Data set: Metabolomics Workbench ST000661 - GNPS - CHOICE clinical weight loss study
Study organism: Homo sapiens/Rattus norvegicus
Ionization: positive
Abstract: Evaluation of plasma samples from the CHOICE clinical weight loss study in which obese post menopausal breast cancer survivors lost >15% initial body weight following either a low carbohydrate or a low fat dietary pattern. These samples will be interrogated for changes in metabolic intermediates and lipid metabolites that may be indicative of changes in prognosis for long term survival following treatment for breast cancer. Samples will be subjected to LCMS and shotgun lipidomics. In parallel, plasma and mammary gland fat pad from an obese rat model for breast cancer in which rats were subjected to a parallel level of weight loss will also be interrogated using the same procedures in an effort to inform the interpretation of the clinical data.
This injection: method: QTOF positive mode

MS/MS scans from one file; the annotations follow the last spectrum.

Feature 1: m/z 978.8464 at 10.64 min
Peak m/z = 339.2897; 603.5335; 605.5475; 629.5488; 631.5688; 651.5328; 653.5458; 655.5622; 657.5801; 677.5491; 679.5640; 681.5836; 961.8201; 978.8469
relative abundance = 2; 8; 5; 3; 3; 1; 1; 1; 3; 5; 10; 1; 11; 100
assignment = C21H39O3+; C39H71O4+; C39H73O4+; C41H73O4+; C41H75O4+; C43H71O4+; -; C43H75O4+; C43H77O4+; C45H73O4+; C45H75O4+; C45H77O4+; C63H109O6+ (loss of NH3); C63H112NO6+ precursor
Feature 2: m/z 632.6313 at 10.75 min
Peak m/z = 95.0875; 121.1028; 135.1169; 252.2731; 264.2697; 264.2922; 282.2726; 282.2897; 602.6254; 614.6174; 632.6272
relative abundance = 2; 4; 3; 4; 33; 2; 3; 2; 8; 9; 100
assignment = -; -; C10H15+; -; C18H34N+; -; -; -; C41H80NO+ (loss of CH2O); -; C42H82NO2+ precursor
Feature 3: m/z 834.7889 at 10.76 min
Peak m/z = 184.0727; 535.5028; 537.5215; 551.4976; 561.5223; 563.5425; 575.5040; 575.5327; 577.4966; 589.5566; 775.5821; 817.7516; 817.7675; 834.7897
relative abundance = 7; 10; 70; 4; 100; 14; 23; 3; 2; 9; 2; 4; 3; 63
assignment = -; -; C35H69O3+; -; C37H69O3+; C37H71O3+; -; -; -; C39H73O3+; -; -; -; C53H104NO5+ precursor
Feature 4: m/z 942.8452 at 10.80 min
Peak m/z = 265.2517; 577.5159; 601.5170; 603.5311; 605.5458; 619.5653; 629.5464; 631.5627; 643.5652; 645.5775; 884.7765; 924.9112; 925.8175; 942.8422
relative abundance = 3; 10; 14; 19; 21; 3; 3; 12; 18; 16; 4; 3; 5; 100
assignment = C18H33O+; C37H69O4+; C39H69O4+; -; -; C40H75O4+; -; C41H75O4+; C42H75O4+; -; C56H102NO6+ (loss of C4H10); -; C60H109O6+ (loss of NH3); C60H112NO6+ precursor
Feature 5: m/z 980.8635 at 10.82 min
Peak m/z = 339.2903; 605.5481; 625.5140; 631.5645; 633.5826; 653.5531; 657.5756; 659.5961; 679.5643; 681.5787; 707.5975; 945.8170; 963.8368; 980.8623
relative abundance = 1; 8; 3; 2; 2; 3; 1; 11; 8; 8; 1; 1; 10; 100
assignment = C21H39O3+; C39H73O4+; -; C41H75O4+; C41H77O4+; C43H73O4+; -; C43H79O4+; C45H75O4+; C45H77O4+; C47H79O4+; -; C63H111O6+ (loss of NH3); C63H114NO6+ precursor
Feature 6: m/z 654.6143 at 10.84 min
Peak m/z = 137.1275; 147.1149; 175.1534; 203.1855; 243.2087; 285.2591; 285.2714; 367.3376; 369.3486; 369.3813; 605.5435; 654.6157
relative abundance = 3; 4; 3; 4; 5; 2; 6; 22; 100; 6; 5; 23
assignment = -; -; -; -; -; -; -; C27H43+; -; -; -; C44H80NO2+ precursor
Feature 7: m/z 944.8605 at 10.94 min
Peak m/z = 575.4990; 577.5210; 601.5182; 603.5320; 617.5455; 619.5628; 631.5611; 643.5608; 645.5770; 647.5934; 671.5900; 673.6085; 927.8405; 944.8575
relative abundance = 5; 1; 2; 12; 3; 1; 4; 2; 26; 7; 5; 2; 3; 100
assignment = -; C37H69O4+; C39H69O4+; C39H71O4+; -; C40H75O4+; -; -; -; -; -; -; C60H111O6+ (loss of NH3); C60H114NO6+ precursor
Feature 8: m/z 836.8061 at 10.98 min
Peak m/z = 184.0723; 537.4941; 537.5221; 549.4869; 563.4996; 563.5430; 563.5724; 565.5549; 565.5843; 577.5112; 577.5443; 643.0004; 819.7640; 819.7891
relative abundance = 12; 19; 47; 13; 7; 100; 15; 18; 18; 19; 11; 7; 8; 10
assignment = C9H12O4+•; -; C35H69O3+; -; -; C37H71O3+; -; C37H73O3+; -; -; -; -; -; -
Feature 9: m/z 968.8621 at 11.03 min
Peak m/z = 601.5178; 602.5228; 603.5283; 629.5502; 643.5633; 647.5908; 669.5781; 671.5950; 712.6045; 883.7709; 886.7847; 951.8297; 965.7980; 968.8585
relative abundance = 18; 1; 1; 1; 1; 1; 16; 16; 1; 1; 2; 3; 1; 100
assignment = C39H69O4+; -; -; C41H73O4+; C42H75O4+; -; C44H77O4+; C44H79O4+; -; -; C56H104NO6+ (loss of C6H10); -; -; C62H114NO6+ precursor
Feature 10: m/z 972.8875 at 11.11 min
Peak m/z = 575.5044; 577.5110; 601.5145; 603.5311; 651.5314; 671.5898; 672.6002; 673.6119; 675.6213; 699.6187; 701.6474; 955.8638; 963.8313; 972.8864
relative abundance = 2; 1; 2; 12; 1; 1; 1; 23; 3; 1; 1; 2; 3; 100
assignment = C37H67O4+; -; -; C39H71O4+; -; -; -; C44H81O4+; -; -; C46H85O4+; C62H115O6+ (loss of NH3); -; C62H118NO6+ precursor
Feature 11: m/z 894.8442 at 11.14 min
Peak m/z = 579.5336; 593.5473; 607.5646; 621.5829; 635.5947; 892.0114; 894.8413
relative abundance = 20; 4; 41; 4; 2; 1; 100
assignment = C37H71O4+; C38H73O4+; C39H75O4+; C40H77O4+; -; -; C56H112NO6+ precursor
Feature 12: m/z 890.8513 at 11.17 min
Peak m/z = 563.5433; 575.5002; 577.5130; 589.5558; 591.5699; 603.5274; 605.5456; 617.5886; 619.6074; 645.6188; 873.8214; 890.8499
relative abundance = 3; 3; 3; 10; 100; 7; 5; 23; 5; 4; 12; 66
assignment = -; -; -; C39H73O3+; C39H75O3+; -; -; C41H77O3+; -; C43H81O3+; -; C57H112NO5+ precursor
Feature 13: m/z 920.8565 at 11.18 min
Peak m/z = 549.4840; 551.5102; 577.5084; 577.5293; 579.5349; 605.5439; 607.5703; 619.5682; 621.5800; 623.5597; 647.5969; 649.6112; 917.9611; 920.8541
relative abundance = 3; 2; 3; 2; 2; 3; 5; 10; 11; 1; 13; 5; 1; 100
assignment = -; -; C36H67NO4+•; -; C37H71O4+; -; C39H75O4+; C40H75O4+; C40H77O4+; C39H75O5+; C42H79O4+; C42H81O4+; -; C58H114NO6+ precursor
Feature 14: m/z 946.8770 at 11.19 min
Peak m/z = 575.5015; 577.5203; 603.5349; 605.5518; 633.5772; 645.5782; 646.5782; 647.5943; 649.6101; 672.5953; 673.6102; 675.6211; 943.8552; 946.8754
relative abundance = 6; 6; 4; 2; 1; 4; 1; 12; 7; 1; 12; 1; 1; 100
assignment = C37H67O4+; C37H69O4+; C39H71O4+; C39H73O4+; -; C42H77O4+; C41H76NO4+; C42H79O4+; C42H81O4+; -; C44H81O4+; C43H81NO4+•; -; C60H116NO6+ precursor
Feature 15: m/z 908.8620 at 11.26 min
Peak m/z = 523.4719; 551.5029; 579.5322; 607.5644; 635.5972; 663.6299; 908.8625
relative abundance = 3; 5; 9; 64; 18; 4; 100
assignment = C33H63O4+; C35H67O4+; C37H71O4+; C39H75O4+; C41H79O4+; C43H83O4+; C57H114NO6+ precursor
Feature 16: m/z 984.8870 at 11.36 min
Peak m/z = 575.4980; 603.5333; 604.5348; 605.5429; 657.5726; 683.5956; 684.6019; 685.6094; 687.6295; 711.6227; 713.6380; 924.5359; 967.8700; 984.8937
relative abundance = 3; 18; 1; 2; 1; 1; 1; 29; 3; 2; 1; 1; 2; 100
assignment = -; C39H71O4+; -; -; -; -; -; C45H81O4+; C45H83O4+; -; -; -; C63H115O6+ (loss of NH3); C63H118NO6+ precursor
Feature 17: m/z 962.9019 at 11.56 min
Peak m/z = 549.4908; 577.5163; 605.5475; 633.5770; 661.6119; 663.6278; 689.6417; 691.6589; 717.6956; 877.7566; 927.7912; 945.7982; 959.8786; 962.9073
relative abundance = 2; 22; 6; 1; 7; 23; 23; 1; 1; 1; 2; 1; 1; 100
assignment = C35H65O4+; C37H69O4+; C39H73O4+; -; C43H81O4+; C43H83O4+; C45H85O4+; C45H87O4+; -; -; -; -; -; C61H120NO6+ precursor
Feature 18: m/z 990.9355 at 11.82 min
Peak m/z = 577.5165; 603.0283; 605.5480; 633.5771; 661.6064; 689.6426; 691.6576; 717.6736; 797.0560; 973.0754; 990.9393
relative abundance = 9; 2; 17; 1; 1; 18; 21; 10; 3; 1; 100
assignment = C37H69O4+; -; C39H73O4+; -; -; C45H85O4+; C45H87O4+; C47H89O4+; -; -; C63H124NO6+ precursor
Feature 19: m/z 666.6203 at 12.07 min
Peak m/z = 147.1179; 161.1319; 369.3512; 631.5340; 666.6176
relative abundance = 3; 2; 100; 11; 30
assignment = -; -; C27H45+; -; C45H80NO2+ precursor
Feature 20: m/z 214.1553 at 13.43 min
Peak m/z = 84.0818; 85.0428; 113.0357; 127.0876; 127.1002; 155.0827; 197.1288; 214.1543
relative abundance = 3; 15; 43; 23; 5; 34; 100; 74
assignment = -; -; C4H5N2O2+; C6H11N2O+ (loss of C4H9NO); -; C7H11N2O2+ (loss of C3H9N); C10H17N2O2+ (loss of NH3); C10H20N3O2+ precursor

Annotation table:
1 (978.8464): triacylglycerol; TG 60:7; C63H108O6; [M+NH4]+.
2 (632.6313): [M+H-H2O]+ of Cer 18:1;O2/24:0, C42H83NO3 (rule-based lipid annotation).
3 (834.7889): Ion C53H104NO5+, likely [M+NH4]+ of C53H100O5; structure open. (p = 0.99)
4 (942.8452): Level 3: TG 57:4 | C60H108O6 | [M+NH4]+.
5 (980.8635): [M+NH4]+ of TG 60:6, C63H110O6 (rule-based lipid annotation).
6 (654.6143): Fragments are those of a cholesteryl ester. Mass fits CE 17:1, C44H76O2, as [M+NH4]+.
7 (944.8605): triacylglycerol; TG 57:3; C60H110O6; [M+NH4]+.
8 (836.8061): Ion formula probably C53H106NO5+.
9 (968.8621): triacylglycerol; TG 59:5; C62H110O6; [M+NH4]+.
10 (972.8875): Lipid: TG 59:3 (C62H114O6, [M+NH4]+).
11 (894.8442): Lipid: TG 53:0 (C56H108O6, [M+NH4]+).
12 (890.8513): Ion formula probably C57H112NO5+.
13 (920.8565): Precursor ion composition C58H114NO6+; no structure assigned.
14 (946.8770): [M+NH4]+ of TG 57:2, C60H112O6 (rule-based lipid annotation).
15 (908.8620): Lipid: TG 54:0 (C57H110O6, [M+NH4]+).
16 (984.8870): Ion C63H118NO6+, likely [M+NH4]+ of C63H114O6; structure open. Class: Glycerolipids. (p = 0.95)
17 (962.9019): Ion formula probably C61H120NO6+.
18 (990.9355): Lipid: TG 60:1 (C63H120O6, [M+NH4]+).
19 (666.6203): Lipid: CE 18:2 (C45H76O2, [M+NH4]+).
20 (214.1553): Ion formula probably C10H20N3O2+.
